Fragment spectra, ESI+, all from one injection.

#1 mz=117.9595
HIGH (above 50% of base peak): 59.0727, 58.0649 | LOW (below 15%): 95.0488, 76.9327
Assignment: No confident match or formula. Retention 10.2 min.

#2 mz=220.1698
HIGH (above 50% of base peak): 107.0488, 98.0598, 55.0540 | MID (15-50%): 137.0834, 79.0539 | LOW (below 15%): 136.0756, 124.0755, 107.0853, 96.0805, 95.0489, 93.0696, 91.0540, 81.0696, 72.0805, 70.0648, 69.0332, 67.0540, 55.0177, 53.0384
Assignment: The ion is C14H22NO+. Class: Pyrrolidines. Retention 10.3 min.
Annotated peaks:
137.0834: C8H11NO+•
107.0853: C8H11+
107.0488: C7H7O+
98.0598: C5H8NO+
95.0489: C6H7O+
93.0696: C7H9+
79.0539: C6H7+
72.0805: C4H10N+
70.0648: C4H8N+
55.0540: C4H7+
55.0177: C3H3O+

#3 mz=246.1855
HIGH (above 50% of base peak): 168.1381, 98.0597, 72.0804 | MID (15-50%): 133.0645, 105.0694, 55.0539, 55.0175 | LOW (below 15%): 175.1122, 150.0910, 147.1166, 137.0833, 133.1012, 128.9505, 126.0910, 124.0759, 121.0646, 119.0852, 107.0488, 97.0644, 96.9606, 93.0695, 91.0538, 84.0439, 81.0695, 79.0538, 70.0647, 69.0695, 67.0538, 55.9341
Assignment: The ion is C16H24NO+. Retention 10.3 min.
Annotated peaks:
168.1381: C10H18NO+ (loss of C6H6)
133.0645: C9H9O+
126.0910: C7H12NO+
107.0488: C7H7O+
105.0694: C8H9+
98.0597: C5H8NO+
97.0644: C6H9O+
93.0695: C7H9+
91.0538: C7H7+
84.0439: C4H6NO+
81.0695: C6H9+
79.0538: C6H7+
72.0804: C4H10N+
70.0647: C4H8N+
67.0538: C5H7+
55.0539: C4H7+
55.0175: C3H3O+

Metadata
Source: Piper
Instrument: Orbitrap ID-X
Preparation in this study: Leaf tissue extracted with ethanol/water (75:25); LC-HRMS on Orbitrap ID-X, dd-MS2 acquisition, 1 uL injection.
Extract: ethanol/water 75:25
Method: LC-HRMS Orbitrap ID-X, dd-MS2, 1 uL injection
Material: leaf
Study: Piper Plants LC-HRMS Screening
Tags: Piper, Plants, DDA Acquisition, Alkaloids
